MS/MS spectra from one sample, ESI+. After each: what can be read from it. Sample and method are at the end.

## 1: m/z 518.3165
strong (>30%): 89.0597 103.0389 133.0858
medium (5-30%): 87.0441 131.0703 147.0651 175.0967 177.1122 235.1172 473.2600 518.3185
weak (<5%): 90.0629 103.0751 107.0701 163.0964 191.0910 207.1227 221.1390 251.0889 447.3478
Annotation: Ion C22H48NO12+, likely [M+NH4]+ of C22H44O12; structure open. Class: Carboxylic acids and derivatives. RT 2.8 min.
Annotated peaks: 518.3185 C22H48NO12+ (precursor); 473.2600 C20H41O12+; 235.1172 C10H19O6+; 221.1390 C10H21O5+; 207.1227 C9H19O5+; 191.0910 C8H15O5+; 177.1122 C8H17O4+; 175.0967 C8H15O4+; 147.0651 C6H11O4+; 133.0858 C6H13O3+; 131.0703 C6H11O3+; 107.0701 C4H11O3+; 103.0389 C4H7O3+; 89.0597 C4H9O2+; 87.0441 C4H7O2+
Candidates for C22H44O12 [M+NH4]+, with the chance of each: CCOC(=O)COCCOCCOCCOCCOCCOCCOCCOCCOCCO (in silico), p=0.20; COC(=O)CCOCCOCCOCCOCCOCCOCCOCCOCCOCCO, p=0.03; something else, p=0.77

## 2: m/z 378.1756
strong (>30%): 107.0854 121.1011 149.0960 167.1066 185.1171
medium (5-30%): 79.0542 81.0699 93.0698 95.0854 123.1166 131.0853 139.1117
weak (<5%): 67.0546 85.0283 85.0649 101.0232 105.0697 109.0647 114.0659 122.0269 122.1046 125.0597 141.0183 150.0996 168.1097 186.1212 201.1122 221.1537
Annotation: Ion C16H28NO9+, likely [M+NH4]+ of C16H24O9; structure open. RT 2.8 min.
Annotated peaks: 185.1171 C10H17O3+; 167.1066 C10H15O2+; 149.0960 C10H13O+; 139.1117 C9H15O+; 131.0853 C10H11+; 123.1166 C9H15+; 121.1011 C9H13+; 107.0854 C8H11+; 105.0697 C8H9+; 95.0854 C7H11+; 93.0698 C7H9+; 85.0283 C4H5O2+; 81.0699 C6H9+; 79.0542 C6H7+

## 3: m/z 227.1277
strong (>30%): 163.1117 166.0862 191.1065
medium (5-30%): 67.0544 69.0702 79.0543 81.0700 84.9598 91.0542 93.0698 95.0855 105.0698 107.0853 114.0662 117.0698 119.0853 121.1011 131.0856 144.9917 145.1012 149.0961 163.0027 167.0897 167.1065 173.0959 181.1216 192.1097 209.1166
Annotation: The ion is C12H19O4+. Possibly formed in the source. RT 2.8 min.
Annotated peaks: 209.1166 C12H17O3+; 191.1065 C12H15O2+; 181.1216 C11H17O2+; 173.0959 C12H13O+; 167.1065 C10H15O2+; 163.1117 C11H15O+; 149.0961 C10H13O+; 145.1012 C11H13+; 131.0856 C10H11+; 121.1011 C9H13+; 119.0853 C9H11+; 117.0698 C9H9+; 107.0853 C8H11+; 105.0698 C8H9+; 95.0855 C7H11+; 93.0698 C7H9+; 91.0542 C7H7+; 81.0700 C6H9+; 79.0543 C6H7+; 69.0702 C5H9+; 67.0544 C5H7+

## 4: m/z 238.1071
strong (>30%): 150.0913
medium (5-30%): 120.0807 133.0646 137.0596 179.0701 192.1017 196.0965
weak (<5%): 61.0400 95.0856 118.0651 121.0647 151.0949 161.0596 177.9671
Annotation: N-Acetyl-O-methyltyrosine, C12H15NO4, [M+H]+, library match (level 2). SMILES COc1ccc(CC(NC(C)=O)C(=O)O)cc1. RT 2.8 min.
Annotated peaks: 196.0965 C10H14NO3+; 192.1017 C11H14NO2+; 179.0701 C10H11O3+; 161.0596 C10H9O2+; 150.0913 C9H12NO+; 137.0596 C8H9O2+; 133.0646 C9H9O+; 121.0647 C8H9O+ methoxybenzyl

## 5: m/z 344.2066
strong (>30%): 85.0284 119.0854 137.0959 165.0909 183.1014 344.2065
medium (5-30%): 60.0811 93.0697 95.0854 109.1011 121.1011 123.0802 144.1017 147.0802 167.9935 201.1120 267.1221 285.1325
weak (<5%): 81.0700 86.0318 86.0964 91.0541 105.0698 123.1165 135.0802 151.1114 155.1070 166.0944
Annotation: Level 3: CAR 10:2;O2 | C17H29NO6 | [M+H]+. The places of the oxygens and of any double bond are not determined. RT 2.8 min.
Annotated peaks: 344.2065 C17H30NO6+ (precursor); 285.1325 C14H21O6+; 267.1221 C14H19O5+; 201.1120 C10H17O4+; 183.1014 C10H15O3+; 165.0909 C10H13O2+; 155.1070 C9H15O2+; 147.0802 C10H11O+; 144.1017 C7H14NO2+; 137.0959 C9H13O+; 123.0802 C8H11O+; 121.1011 C9H13+; 119.0854 C9H11+; 109.1011 C8H13+; 105.0698 C8H9+; 95.0854 C7H11+; 93.0697 C7H9+; 91.0541 C7H7+; 86.0964 C5H12N+; 85.0284 C4H5O2+; 81.0700 C6H9+; 60.0811 C3H10N+

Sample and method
Sample origin: Homo sapiens
Acquired on: Q Exactive
Material: urine
Clinical group: no diabetes, overweight
Method: C18 RP-UHPLC, positive mode, Q Exactive
Data set: IIN - Seed Urine Data
Repository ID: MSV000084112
